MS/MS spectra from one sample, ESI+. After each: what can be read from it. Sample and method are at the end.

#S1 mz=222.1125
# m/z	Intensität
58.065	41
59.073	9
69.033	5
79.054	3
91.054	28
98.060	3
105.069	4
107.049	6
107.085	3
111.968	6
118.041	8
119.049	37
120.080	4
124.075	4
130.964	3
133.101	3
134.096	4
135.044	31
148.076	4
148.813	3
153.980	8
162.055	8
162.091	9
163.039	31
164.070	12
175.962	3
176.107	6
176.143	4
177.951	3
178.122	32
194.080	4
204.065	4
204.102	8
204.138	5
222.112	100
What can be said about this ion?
Composition C12H16NO3+; not identified further. Observed at 952 s.
Annotated peaks: 58.065: C3H8N+ loss of C9H8O3 | 69.033: C4H5O+ loss of C8H11NO2 | 79.054: C6H7+ loss of C6H9NO3 | 91.054: C7H7+ loss of C5H9NO3 | 98.060: C5H8NO+ loss of C7H8O2 | 105.069: C8H9+ loss of C4H7NO3 | 107.049: C7H7O+ loss of C5H9NO2 | 107.085: C8H11+ loss of C4H5NO3 | 118.041: C8H6O+• | 119.049: C8H7O+ loss of C4H9NO2 | 120.080: C8H10N+ loss of C4H6O3 | 124.075: C7H10NO+ loss of C5H6O2 | 133.101: C10H13+ loss of C2H3NO3 | 134.096: C9H12N+ loss of C3H4O3 | 135.044: C8H7O2+ loss of C4H9NO | 148.076: C9H10NO+ loss of C3H6O2 | 162.055: C9H8NO2+ loss of C3H8O | 162.091: C10H12NO+ loss of C2H4O2 | 163.039: C9H7O3+ loss of C3H9N | 164.070: C9H10NO2+ loss of C3H6O | 176.107: C11H14NO+ loss of CH2O2 | 178.122: C11H16NO+ loss of CO2 | 194.080: C10H12NO3+ loss of C2H4 | 204.102: C12H14NO2+ loss of H2O | 222.112: C12H16NO3+ precursor

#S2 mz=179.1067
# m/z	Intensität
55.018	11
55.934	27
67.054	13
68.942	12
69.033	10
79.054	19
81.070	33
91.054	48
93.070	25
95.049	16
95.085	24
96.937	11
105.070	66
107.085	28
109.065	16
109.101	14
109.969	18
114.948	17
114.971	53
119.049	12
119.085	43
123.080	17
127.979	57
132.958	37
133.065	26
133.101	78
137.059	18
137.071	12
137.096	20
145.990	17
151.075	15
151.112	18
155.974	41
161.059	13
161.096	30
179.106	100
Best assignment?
Composition C11H15O2+; not identified further. Observed at 958 s.
Annotated peaks: 55.018: C3H3O+ loss of C8H12O | 67.054: C5H7+ loss of C6H8O2 | 69.033: C4H5O+ loss of C7H10O | 79.054: C6H7+ loss of C5H8O2 | 81.070: C6H9+ loss of C5H6O2 | 91.054: C7H7+ loss of C4H8O2 | 93.070: C7H9+ loss of C4H6O2 | 95.049: C6H7O+ loss of C5H8O | 95.085: C7H11+ loss of C4H4O2 | 105.070: C8H9+ loss of C3H6O2 | 107.085: C8H11+ loss of C3H4O2 | 109.065: C7H9O+ loss of C4H6O | 109.101: C8H13+ loss of C3H2O2 | 119.049: C8H7O+ loss of C3H8O | 119.085: C9H11+ loss of C2H4O2 | 123.080: C8H11O+ loss of C3H4O | 133.065: C9H9O+ loss of C2H6O | 133.101: C10H13+ loss of CH2O2 | 137.059: C8H9O2+ loss of C3H6 | 137.096: C9H13O+ loss of C2H2O | 151.075: C9H11O2+ loss of C2H4 | 151.112: C10H15O+ loss of CO | 161.096: C11H13O+ loss of H2O | 179.106: C11H15O2+ precursor

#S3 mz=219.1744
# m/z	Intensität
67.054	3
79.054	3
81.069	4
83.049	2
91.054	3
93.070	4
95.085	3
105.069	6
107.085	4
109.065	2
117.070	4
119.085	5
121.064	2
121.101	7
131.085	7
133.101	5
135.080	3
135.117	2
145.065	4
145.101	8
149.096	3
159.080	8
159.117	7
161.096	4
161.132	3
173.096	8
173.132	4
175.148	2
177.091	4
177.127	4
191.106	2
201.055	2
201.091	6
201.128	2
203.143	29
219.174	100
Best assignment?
Composition C15H23O+; not identified further. Observed at 951 s.
Annotated peaks: 67.054: C5H7+ loss of C10H16O | 79.054: C6H7+ loss of C9H16O | 81.069: C6H9+ loss of C9H14O | 83.049: C5H7O+ loss of C10H16 | 91.054: C7H7+ loss of C8H16O | 93.070: C7H9+ loss of C8H14O | 95.085: C7H11+ loss of C8H12O | 105.069: C8H9+ loss of C7H14O | 107.085: C8H11+ loss of C7H12O | 109.065: C7H9O+ loss of C8H14 | 117.070: C9H9+ loss of C6H14O | 119.085: C9H11+ loss of C6H12O | 121.064: C8H9O+ loss of C7H14 | 121.101: C9H13+ loss of C6H10O | 131.085: C10H11+ loss of C5H12O | 133.101: C10H13+ loss of C5H10O | 135.080: C9H11O+ loss of C6H12 | 135.117: C10H15+ loss of C5H8O | 145.101: C11H13+ loss of C4H10O | 149.096: C10H13O+ loss of C5H10 | 159.117: C12H15+ loss of C3H8O | 161.096: C11H13O+ loss of C4H10 | 161.132: C12H17+ loss of C3H6O | 173.132: C13H17+ loss of C2H6O | 175.148: C13H19+ loss of C2H4O | 177.127: C12H17O+ loss of C3H6 | 203.143: C14H19O+ loss of CH4 | 219.174: C15H23O+ precursor

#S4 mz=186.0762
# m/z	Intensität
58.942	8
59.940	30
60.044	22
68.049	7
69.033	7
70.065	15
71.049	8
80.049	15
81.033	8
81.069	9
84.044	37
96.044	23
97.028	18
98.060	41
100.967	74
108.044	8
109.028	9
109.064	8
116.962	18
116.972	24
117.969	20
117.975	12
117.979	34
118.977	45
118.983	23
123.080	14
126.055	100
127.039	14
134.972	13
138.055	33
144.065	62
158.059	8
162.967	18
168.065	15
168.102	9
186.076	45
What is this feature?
Composition C8H12NO4+; not identified further. Observed at 948 s.
Annotated peaks: 60.044: C2H6NO+ loss of C6H6O3 | 68.049: C4H6N+ loss of C4H6O4 | 69.033: C4H5O+ loss of C4H7NO3 | 70.065: C4H8N+ loss of C4H4O4 | 71.049: C4H7O+ loss of C4H5NO3 | 80.049: C5H6N+ loss of C3H6O4 | 81.033: C5H5O+ loss of C3H7NO3 | 81.069: C6H9+ loss of C2H3NO4 | 84.044: C4H6NO+ loss of C4H6O3 | 96.044: C5H6NO+ loss of C3H6O3 | 97.028: C5H5O2+ loss of C3H7NO2 | 98.060: C5H8NO+ loss of C3H4O3 | 108.044: C6H6NO+ loss of C2H6O3 | 109.028: C6H5O2+ loss of C2H7NO2 | 109.064: C7H9O+ loss of CH3NO3 | 126.055: C6H8NO2+ loss of C2H4O2 | 127.039: C6H7O3+ loss of C2H5NO | 138.055: C7H8NO2+ loss of CH4O2 | 144.065: C6H10NO3+ loss of C2H2O | 168.065: C8H10NO3+ loss of H2O | 186.076: C8H12NO4+ precursor
Chance of each structure for C8H13NO5 [M+H-H2O]+: CC(=O)NC1C2OCC(O2)C(O)C1O 12% | none of these 88%

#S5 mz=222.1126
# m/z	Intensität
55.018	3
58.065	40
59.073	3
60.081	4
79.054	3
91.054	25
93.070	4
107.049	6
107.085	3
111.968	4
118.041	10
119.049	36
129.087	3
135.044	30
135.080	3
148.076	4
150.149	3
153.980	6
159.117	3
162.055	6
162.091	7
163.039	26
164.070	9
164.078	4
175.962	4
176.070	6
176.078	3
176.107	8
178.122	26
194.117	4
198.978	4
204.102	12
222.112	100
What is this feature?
Composition C12H16NO3+; not identified further. Observed at 959 s.
Annotated peaks: 55.018: C3H3O+ loss of C9H13NO2 | 58.065: C3H8N+ loss of C9H8O3 | 60.081: C3H10N+ loss of C9H6O3 | 79.054: C6H7+ loss of C6H9NO3 | 91.054: C7H7+ loss of C5H9NO3 | 93.070: C7H9+ loss of C5H7NO3 | 107.049: C7H7O+ loss of C5H9NO2 | 107.085: C8H11+ loss of C4H5NO3 | 118.041: C8H6O+• | 119.049: C8H7O+ loss of C4H9NO2 | 135.044: C8H7O2+ loss of C4H9NO | 135.080: C9H11O+ loss of C3H5NO2 | 148.076: C9H10NO+ loss of C3H6O2 | 162.055: C9H8NO2+ loss of C3H8O | 162.091: C10H12NO+ loss of C2H4O2 | 163.039: C9H7O3+ loss of C3H9N | 164.070: C9H10NO2+ loss of C3H6O | 176.070: C10H10NO2+ loss of C2H6O | 176.107: C11H14NO+ loss of CH2O2 | 178.122: C11H16NO+ loss of CO2 | 194.117: C11H16NO2+ loss of CO | 204.102: C12H14NO2+ loss of H2O | 222.112: C12H16NO3+ precursor

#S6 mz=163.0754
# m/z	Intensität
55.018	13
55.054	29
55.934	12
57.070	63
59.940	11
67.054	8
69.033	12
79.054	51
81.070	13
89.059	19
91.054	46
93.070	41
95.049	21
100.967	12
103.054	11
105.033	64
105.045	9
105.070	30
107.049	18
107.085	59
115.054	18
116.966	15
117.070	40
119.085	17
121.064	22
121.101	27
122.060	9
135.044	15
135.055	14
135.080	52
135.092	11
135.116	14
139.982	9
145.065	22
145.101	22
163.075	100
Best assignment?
Composition C10H11O2+; not identified further. Observed at 955 s.
Annotated peaks: 55.018: C3H3O+ loss of C7H8O | 55.054: C4H7+ loss of C6H4O2 | 67.054: C5H7+ loss of C5H4O2 | 69.033: C4H5O+ loss of C6H6O | 79.054: C6H7+ loss of C4H4O2 | 81.070: C6H9+ loss of C4H2O2 | 91.054: C7H7+ loss of C3H4O2 | 93.070: C7H9+ loss of C3H2O2 | 95.049: C6H7O+ loss of C4H4O | 103.054: C8H7+ loss of C2H4O2 | 105.033: C7H5O+ loss of C3H6O | 105.070: C8H9+ loss of C2H2O2 | 107.049: C7H7O+ loss of C3H4O | 107.085: C8H11+ loss of C2O2 | 115.054: C9H7+ loss of CH4O2 | 117.070: C9H9+ loss of CH2O2 | 119.085: C9H11+ loss of CO2 | 121.064: C8H9O+ loss of C2H2O | 135.044: C8H7O2+ loss of C2H4 | 135.080: C9H11O+ loss of CO | 145.065: C10H9O+ loss of H2O | 163.075: C10H11O2+ precursor

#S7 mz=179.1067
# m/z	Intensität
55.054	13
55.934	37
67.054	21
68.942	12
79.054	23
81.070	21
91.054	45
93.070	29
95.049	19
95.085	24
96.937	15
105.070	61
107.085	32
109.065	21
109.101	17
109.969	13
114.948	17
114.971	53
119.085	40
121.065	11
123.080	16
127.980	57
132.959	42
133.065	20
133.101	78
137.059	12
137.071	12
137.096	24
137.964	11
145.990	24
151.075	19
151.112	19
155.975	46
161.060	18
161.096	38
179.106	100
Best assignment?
Composition C11H15O2+; not identified further. Observed at 951 s.
Annotated peaks: 55.054: C4H7+ loss of C7H8O2 | 67.054: C5H7+ loss of C6H8O2 | 79.054: C6H7+ loss of C5H8O2 | 81.070: C6H9+ loss of C5H6O2 | 91.054: C7H7+ loss of C4H8O2 | 93.070: C7H9+ loss of C4H6O2 | 95.049: C6H7O+ loss of C5H8O | 95.085: C7H11+ loss of C4H4O2 | 105.070: C8H9+ loss of C3H6O2 | 107.085: C8H11+ loss of C3H4O2 | 109.065: C7H9O+ loss of C4H6O | 109.101: C8H13+ loss of C3H2O2 | 119.085: C9H11+ loss of C2H4O2 | 121.065: C8H9O+ loss of C3H6O | 123.080: C8H11O+ loss of C3H4O | 133.065: C9H9O+ loss of C2H6O | 133.101: C10H13+ loss of CH2O2 | 137.059: C8H9O2+ loss of C3H6 | 137.096: C9H13O+ loss of C2H2O | 151.075: C9H11O2+ loss of C2H4 | 151.112: C10H15O+ loss of CO | 161.096: C11H13O+ loss of H2O | 179.106: C11H15O2+ precursor

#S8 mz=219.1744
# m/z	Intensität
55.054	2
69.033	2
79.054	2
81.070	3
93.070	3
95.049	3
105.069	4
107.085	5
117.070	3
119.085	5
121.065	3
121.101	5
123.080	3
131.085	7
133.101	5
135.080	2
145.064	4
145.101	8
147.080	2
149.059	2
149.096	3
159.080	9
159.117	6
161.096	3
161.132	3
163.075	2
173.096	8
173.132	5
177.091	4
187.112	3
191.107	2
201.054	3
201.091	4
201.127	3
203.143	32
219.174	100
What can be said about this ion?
Composition C15H23O+; not identified further. Observed at 958 s.
Annotated peaks: 55.054: C4H7+ loss of C11H16O | 69.033: C4H5O+ loss of C11H18 | 79.054: C6H7+ loss of C9H16O | 81.070: C6H9+ loss of C9H14O | 93.070: C7H9+ loss of C8H14O | 95.049: C6H7O+ loss of C9H16 | 105.069: C8H9+ loss of C7H14O | 107.085: C8H11+ loss of C7H12O | 117.070: C9H9+ loss of C6H14O | 119.085: C9H11+ loss of C6H12O | 121.065: C8H9O+ loss of C7H14 | 121.101: C9H13+ loss of C6H10O | 123.080: C8H11O+ loss of C7H12 | 131.085: C10H11+ loss of C5H12O | 133.101: C10H13+ loss of C5H10O | 135.080: C9H11O+ loss of C6H12 | 145.101: C11H13+ loss of C4H10O | 147.080: C10H11O+ loss of C5H12 | 149.096: C10H13O+ loss of C5H10 | 159.117: C12H15+ loss of C3H8O | 161.096: C11H13O+ loss of C4H10 | 161.132: C12H17+ loss of C3H6O | 173.132: C13H17+ loss of C2H6O | 203.143: C14H19O+ loss of CH4 | 219.174: C15H23O+ precursor

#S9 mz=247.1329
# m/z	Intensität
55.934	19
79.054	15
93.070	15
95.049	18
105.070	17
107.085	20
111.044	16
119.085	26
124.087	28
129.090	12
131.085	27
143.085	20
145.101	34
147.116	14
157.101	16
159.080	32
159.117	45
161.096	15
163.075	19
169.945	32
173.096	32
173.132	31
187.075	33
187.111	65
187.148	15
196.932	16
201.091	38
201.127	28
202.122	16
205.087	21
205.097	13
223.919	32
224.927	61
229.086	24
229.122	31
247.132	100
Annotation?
Composition C15H19O3+; not identified further. Observed at 960 s.
Annotated peaks: 79.054: C6H7+ loss of C9H12O3 | 93.070: C7H9+ loss of C8H10O3 | 95.049: C6H7O+ loss of C9H12O2 | 105.070: C8H9+ loss of C7H10O3 | 107.085: C8H11+ loss of C7H8O3 | 111.044: C6H7O2+ loss of C9H12O | 119.085: C9H11+ loss of C6H8O3 | 129.090: C7H13O2+ loss of C8H6O | 131.085: C10H11+ loss of C5H8O3 | 143.085: C11H11+ loss of C4H8O3 | 145.101: C11H13+ loss of C4H6O3 | 147.116: C11H15+ loss of C4H4O3 | 157.101: C12H13+ loss of C3H6O3 | 159.080: C11H11O+ loss of C4H8O2 | 159.117: C12H15+ loss of C3H4O3 | 161.096: C11H13O+ loss of C4H6O2 | 163.075: C10H11O2+ loss of C5H8O | 173.096: C12H13O+ loss of C3H6O2 | 173.132: C13H17+ loss of C2H2O3 | 187.075: C12H11O2+ loss of C3H8O | 187.111: C13H15O+ loss of C2H4O2 | 201.091: C13H13O2+ loss of C2H6O | 201.127: C14H17O+ loss of CH2O2 | 229.122: C15H17O2+ loss of H2O | 247.132: C15H19O3+ precursor

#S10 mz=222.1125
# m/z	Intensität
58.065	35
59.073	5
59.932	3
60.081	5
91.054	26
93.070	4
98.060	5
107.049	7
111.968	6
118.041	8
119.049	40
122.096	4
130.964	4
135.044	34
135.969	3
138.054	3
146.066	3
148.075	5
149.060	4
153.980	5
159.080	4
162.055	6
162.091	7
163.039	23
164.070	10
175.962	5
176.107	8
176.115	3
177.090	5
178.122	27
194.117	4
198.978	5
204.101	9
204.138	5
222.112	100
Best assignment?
Composition C12H16NO3+; not identified further. Observed at 966 s.
Annotated peaks: 58.065: C3H8N+ loss of C9H8O3 | 60.081: C3H10N+ loss of C9H6O3 | 91.054: C7H7+ loss of C5H9NO3 | 93.070: C7H9+ loss of C5H7NO3 | 98.060: C5H8NO+ loss of C7H8O2 | 107.049: C7H7O+ loss of C5H9NO2 | 118.041: C8H6O+• | 119.049: C8H7O+ loss of C4H9NO2 | 122.096: C8H12N+ loss of C4H4O3 | 135.044: C8H7O2+ loss of C4H9NO | 138.054: C7H8NO2+ loss of C5H8O | 148.075: C9H10NO+ loss of C3H6O2 | 149.060: C9H9O2+ loss of C3H7NO | 159.080: C11H11O+ loss of CH5NO2 | 162.055: C9H8NO2+ loss of C3H8O | 162.091: C10H12NO+ loss of C2H4O2 | 163.039: C9H7O3+ loss of C3H9N | 164.070: C9H10NO2+ loss of C3H6O | 176.107: C11H14NO+ loss of CH2O2 | 177.090: C11H13O2+ loss of CH3NO | 178.122: C11H16NO+ loss of CO2 | 194.117: C11H16NO2+ loss of CO | 204.101: C12H14NO2+ loss of H2O | 222.112: C12H16NO3+ precursor

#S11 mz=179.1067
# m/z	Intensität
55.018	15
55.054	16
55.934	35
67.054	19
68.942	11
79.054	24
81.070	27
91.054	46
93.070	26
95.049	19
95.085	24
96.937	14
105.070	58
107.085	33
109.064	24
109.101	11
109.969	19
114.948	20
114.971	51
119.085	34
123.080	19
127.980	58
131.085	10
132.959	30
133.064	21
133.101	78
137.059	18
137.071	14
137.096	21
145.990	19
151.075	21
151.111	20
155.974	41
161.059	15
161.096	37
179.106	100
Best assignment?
Composition C11H15O2+; not identified further. Observed at 965 s.
Annotated peaks: 55.018: C3H3O+ loss of C8H12O | 55.054: C4H7+ loss of C7H8O2 | 67.054: C5H7+ loss of C6H8O2 | 79.054: C6H7+ loss of C5H8O2 | 81.070: C6H9+ loss of C5H6O2 | 91.054: C7H7+ loss of C4H8O2 | 93.070: C7H9+ loss of C4H6O2 | 95.049: C6H7O+ loss of C5H8O | 95.085: C7H11+ loss of C4H4O2 | 105.070: C8H9+ loss of C3H6O2 | 107.085: C8H11+ loss of C3H4O2 | 109.064: C7H9O+ loss of C4H6O | 109.101: C8H13+ loss of C3H2O2 | 119.085: C9H11+ loss of C2H4O2 | 123.080: C8H11O+ loss of C3H4O | 131.085: C10H11+ loss of CH4O2 | 133.064: C9H9O+ loss of C2H6O | 133.101: C10H13+ loss of CH2O2 | 137.059: C8H9O2+ loss of C3H6 | 137.096: C9H13O+ loss of C2H2O | 151.075: C9H11O2+ loss of C2H4 | 151.111: C10H15O+ loss of CO | 161.096: C11H13O+ loss of H2O | 179.106: C11H15O2+ precursor

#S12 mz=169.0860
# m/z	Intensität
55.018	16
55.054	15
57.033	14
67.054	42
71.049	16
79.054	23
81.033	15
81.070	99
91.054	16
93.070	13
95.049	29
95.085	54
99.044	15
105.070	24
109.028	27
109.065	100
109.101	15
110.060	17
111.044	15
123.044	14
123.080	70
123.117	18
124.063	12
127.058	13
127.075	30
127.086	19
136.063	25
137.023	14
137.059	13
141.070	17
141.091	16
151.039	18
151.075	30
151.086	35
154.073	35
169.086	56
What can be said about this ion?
Best formula C9H12O3 as [M+H]+; not identified further. Observed at 953 s.
Annotated peaks: 55.018: C3H3O+ loss of C6H10O2 | 55.054: C4H7+ loss of C5H6O3 | 57.033: C3H5O+ loss of C6H8O2 | 67.054: C5H7+ loss of C4H6O3 | 71.049: C4H7O+ loss of C5H6O2 | 79.054: C6H7+ loss of C3H6O3 | 81.033: C5H5O+ loss of C4H8O2 | 81.070: C6H9+ loss of C3H4O3 | 91.054: C7H7+ loss of C2H6O3 | 93.070: C7H9+ loss of C2H4O3 | 95.049: C6H7O+ loss of C3H6O2 | 95.085: C7H11+ loss of C2H2O3 | 99.044: C5H7O2+ loss of C4H6O | 105.070: C8H9+ loss of CH2O2 + H2O | 109.028: C6H5O2+ loss of C3H8O | 109.065: C7H9O+ loss of C2H4O2 | 111.044: C6H7O2+ loss of C3H6O | 123.044: C7H7O2+ loss of C2H6O | 123.080: C8H11O+ loss of CH2O2 | 127.075: C7H11O2+ loss of C2H2O | 137.059: C8H9O2+ loss of CH4O | 141.091: C8H13O2+ loss of CO | 151.075: C9H11O2+ loss of H2O | 169.086: C9H13O3+ precursor

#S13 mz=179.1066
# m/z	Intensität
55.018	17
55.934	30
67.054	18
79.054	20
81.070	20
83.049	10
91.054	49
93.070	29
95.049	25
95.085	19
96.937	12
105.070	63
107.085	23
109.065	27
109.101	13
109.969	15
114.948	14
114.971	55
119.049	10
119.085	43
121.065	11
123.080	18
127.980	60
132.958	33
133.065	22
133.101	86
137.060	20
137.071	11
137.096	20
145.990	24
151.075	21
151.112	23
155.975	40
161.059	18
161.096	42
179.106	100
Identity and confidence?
Composition C11H15O2+; not identified further. Observed at 972 s.
Annotated peaks: 55.018: C3H3O+ loss of C8H12O | 67.054: C5H7+ loss of C6H8O2 | 79.054: C6H7+ loss of C5H8O2 | 81.070: C6H9+ loss of C5H6O2 | 83.049: C5H7O+ loss of C6H8O | 91.054: C7H7+ loss of C4H8O2 | 93.070: C7H9+ loss of C4H6O2 | 95.049: C6H7O+ loss of C5H8O | 95.085: C7H11+ loss of C4H4O2 | 105.070: C8H9+ loss of C3H6O2 | 107.085: C8H11+ loss of C3H4O2 | 109.065: C7H9O+ loss of C4H6O | 109.101: C8H13+ loss of C3H2O2 | 119.049: C8H7O+ loss of C3H8O | 119.085: C9H11+ loss of C2H4O2 | 121.065: C8H9O+ loss of C3H6O | 123.080: C8H11O+ loss of C3H4O | 133.065: C9H9O+ loss of C2H6O | 133.101: C10H13+ loss of CH2O2 | 137.060: C8H9O2+ loss of C3H6 | 137.096: C9H13O+ loss of C2H2O | 151.075: C9H11O2+ loss of C2H4 | 151.112: C10H15O+ loss of CO | 161.096: C11H13O+ loss of H2O | 179.106: C11H15O2+ precursor

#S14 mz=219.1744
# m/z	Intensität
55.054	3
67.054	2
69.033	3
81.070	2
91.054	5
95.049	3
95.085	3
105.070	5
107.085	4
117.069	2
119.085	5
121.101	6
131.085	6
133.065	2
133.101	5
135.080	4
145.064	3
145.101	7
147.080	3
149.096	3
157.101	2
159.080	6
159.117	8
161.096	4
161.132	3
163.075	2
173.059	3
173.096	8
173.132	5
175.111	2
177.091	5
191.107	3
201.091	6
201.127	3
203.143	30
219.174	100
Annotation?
Composition C15H23O+; not identified further. Observed at 965 s.
Annotated peaks: 55.054: C4H7+ loss of C11H16O | 67.054: C5H7+ loss of C10H16O | 69.033: C4H5O+ loss of C11H18 | 81.070: C6H9+ loss of C9H14O | 91.054: C7H7+ loss of C8H16O | 95.049: C6H7O+ loss of C9H16 | 95.085: C7H11+ loss of C8H12O | 105.070: C8H9+ loss of C7H14O | 107.085: C8H11+ loss of C7H12O | 117.069: C9H9+ loss of C6H14O | 119.085: C9H11+ loss of C6H12O | 121.101: C9H13+ loss of C6H10O | 131.085: C10H11+ loss of C5H12O | 133.065: C9H9O+ loss of C6H14 | 133.101: C10H13+ loss of C5H10O | 135.080: C9H11O+ loss of C6H12 | 145.101: C11H13+ loss of C4H10O | 147.080: C10H11O+ loss of C5H12 | 149.096: C10H13O+ loss of C5H10 | 157.101: C12H13+ loss of C3H10O | 159.117: C12H15+ loss of C3H8O | 161.096: C11H13O+ loss of C4H10 | 161.132: C12H17+ loss of C3H6O | 173.132: C13H17+ loss of C2H6O | 175.111: C12H15O+ loss of C3H8 | 203.143: C14H19O+ loss of CH4 | 219.174: C15H23O+ precursor

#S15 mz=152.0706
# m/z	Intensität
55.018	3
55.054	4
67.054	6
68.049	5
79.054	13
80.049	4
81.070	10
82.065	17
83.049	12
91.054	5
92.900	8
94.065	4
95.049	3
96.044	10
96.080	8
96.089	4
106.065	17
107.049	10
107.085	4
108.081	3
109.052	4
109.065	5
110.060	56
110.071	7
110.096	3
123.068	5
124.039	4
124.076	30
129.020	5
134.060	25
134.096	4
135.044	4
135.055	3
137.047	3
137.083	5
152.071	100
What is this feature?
Composition C8H10NO2+; not identified further. Observed at 969 s.
Annotated peaks: 55.018: C3H3O+ loss of C5H7NO | 55.054: C4H7+ loss of C4H3NO2 | 67.054: C5H7+ loss of C3H3NO2 | 68.049: C4H6N+ loss of C4H4O2 | 79.054: C6H7+ loss of C2H3NO2 | 80.049: C5H6N+ loss of C3H4O2 | 81.070: C6H9+ loss of C2HNO2 | 82.065: C5H8N+ loss of C3H2O2 | 83.049: C5H7O+ loss of C3H3NO | 91.054: C7H7+ loss of CH3NO2 | 94.065: C6H8N+ loss of C2H2O2 | 95.049: C6H7O+ loss of C2H3NO | 96.044: C5H6NO+ loss of C3H4O | 96.080: C6H10N+ loss of C2O2 | 106.065: C7H8N+ loss of CH2O2 | 107.049: C7H7O+ loss of CH3NO | 108.081: C7H10N+ loss of CO2 | 109.065: C7H9O+ loss of HNCO | 110.060: C6H8NO+ loss of C2H2O | 124.039: C6H6NO2+ loss of C2H4 | 124.076: C7H10NO+ loss of CO | 134.060: C8H8NO+ loss of H2O | 135.044: C8H7O2+ loss of NH3 | 152.071: C8H10NO2+ precursor

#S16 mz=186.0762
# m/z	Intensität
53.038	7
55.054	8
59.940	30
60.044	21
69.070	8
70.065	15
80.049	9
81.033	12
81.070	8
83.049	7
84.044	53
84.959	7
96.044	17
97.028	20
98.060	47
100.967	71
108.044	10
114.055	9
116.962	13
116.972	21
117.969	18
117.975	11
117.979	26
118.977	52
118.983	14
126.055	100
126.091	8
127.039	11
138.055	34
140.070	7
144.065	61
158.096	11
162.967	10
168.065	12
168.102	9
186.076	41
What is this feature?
Composition C8H12NO4+; not identified further. Observed at 959 s.
Annotated peaks: 53.038: C4H5+ loss of C4H7NO4 | 55.054: C4H7+ loss of C4H5NO4 | 60.044: C2H6NO+ loss of C6H6O3 | 69.070: C5H9+ loss of C3H3NO4 | 70.065: C4H8N+ loss of C4H4O4 | 80.049: C5H6N+ loss of C3H6O4 | 81.033: C5H5O+ loss of C3H7NO3 | 81.070: C6H9+ loss of C2H3NO4 | 83.049: C5H7O+ loss of C3H5NO3 | 84.044: C4H6NO+ loss of C4H6O3 | 96.044: C5H6NO+ loss of C3H6O3 | 97.028: C5H5O2+ loss of C3H7NO2 | 98.060: C5H8NO+ loss of C3H4O3 | 108.044: C6H6NO+ loss of C2H6O3 | 114.055: C5H8NO2+ loss of C3H4O2 | 126.055: C6H8NO2+ loss of C2H4O2 | 127.039: C6H7O3+ loss of C2H5NO | 138.055: C7H8NO2+ loss of CH4O2 | 140.070: C7H10NO2+ loss of CH2O2 | 144.065: C6H10NO3+ loss of C2H2O | 168.065: C8H10NO3+ loss of H2O | 186.076: C8H12NO4+ precursor
Chance of each structure for C8H13NO5 [M+H-H2O]+: CC(=O)NC1C2OCC(O2)C(O)C1O 12% | none of these 88%

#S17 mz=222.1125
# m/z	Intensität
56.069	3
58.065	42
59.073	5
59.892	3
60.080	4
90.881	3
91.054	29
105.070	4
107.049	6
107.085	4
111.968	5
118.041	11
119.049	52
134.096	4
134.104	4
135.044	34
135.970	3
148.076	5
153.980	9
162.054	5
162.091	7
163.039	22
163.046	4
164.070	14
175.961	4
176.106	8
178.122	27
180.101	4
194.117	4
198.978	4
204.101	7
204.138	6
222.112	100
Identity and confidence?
Composition C12H16NO3+; not identified further. Observed at 972 s.
Annotated peaks: 58.065: C3H8N+ loss of C9H8O3 | 60.080: C3H10N+ loss of C9H6O3 | 91.054: C7H7+ loss of C5H9NO3 | 105.070: C8H9+ loss of C4H7NO3 | 107.049: C7H7O+ loss of C5H9NO2 | 107.085: C8H11+ loss of C4H5NO3 | 118.041: C8H6O+• | 119.049: C8H7O+ loss of C4H9NO2 | 134.096: C9H12N+ loss of C3H4O3 | 135.044: C8H7O2+ loss of C4H9NO | 148.076: C9H10NO+ loss of C3H6O2 | 162.054: C9H8NO2+ loss of C3H8O | 162.091: C10H12NO+ loss of C2H4O2 | 163.039: C9H7O3+ loss of C3H9N | 164.070: C9H10NO2+ loss of C3H6O | 176.106: C11H14NO+ loss of CH2O2 | 178.122: C11H16NO+ loss of CO2 | 180.101: C10H14NO2+ loss of C2H2O | 194.117: C11H16NO2+ loss of CO | 204.101: C12H14NO2+ loss of H2O | 222.112: C12H16NO3+ precursor

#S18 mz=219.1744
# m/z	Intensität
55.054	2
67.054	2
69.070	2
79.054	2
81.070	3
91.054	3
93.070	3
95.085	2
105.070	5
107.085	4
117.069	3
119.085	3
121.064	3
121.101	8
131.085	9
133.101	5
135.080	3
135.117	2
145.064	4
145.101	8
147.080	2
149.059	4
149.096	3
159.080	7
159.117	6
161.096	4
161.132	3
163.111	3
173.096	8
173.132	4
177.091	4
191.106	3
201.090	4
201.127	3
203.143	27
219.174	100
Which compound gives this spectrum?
Composition C15H23O+; not identified further. Observed at 972 s.
Annotated peaks: 55.054: C4H7+ loss of C11H16O | 67.054: C5H7+ loss of C10H16O | 69.070: C5H9+ loss of C10H14O | 79.054: C6H7+ loss of C9H16O | 81.070: C6H9+ loss of C9H14O | 91.054: C7H7+ loss of C8H16O | 93.070: C7H9+ loss of C8H14O | 95.085: C7H11+ loss of C8H12O | 105.070: C8H9+ loss of C7H14O | 107.085: C8H11+ loss of C7H12O | 117.069: C9H9+ loss of C6H14O | 119.085: C9H11+ loss of C6H12O | 121.064: C8H9O+ loss of C7H14 | 121.101: C9H13+ loss of C6H10O | 131.085: C10H11+ loss of C5H12O | 133.101: C10H13+ loss of C5H10O | 135.080: C9H11O+ loss of C6H12 | 135.117: C10H15+ loss of C5H8O | 145.101: C11H13+ loss of C4H10O | 147.080: C10H11O+ loss of C5H12 | 149.096: C10H13O+ loss of C5H10 | 159.117: C12H15+ loss of C3H8O | 161.096: C11H13O+ loss of C4H10 | 161.132: C12H17+ loss of C3H6O | 163.111: C11H15O+ loss of C4H8 | 173.132: C13H17+ loss of C2H6O | 203.143: C14H19O+ loss of CH4 | 219.174: C15H23O+ precursor

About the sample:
MS platform: Orbitrap Fusion Lumos
Method: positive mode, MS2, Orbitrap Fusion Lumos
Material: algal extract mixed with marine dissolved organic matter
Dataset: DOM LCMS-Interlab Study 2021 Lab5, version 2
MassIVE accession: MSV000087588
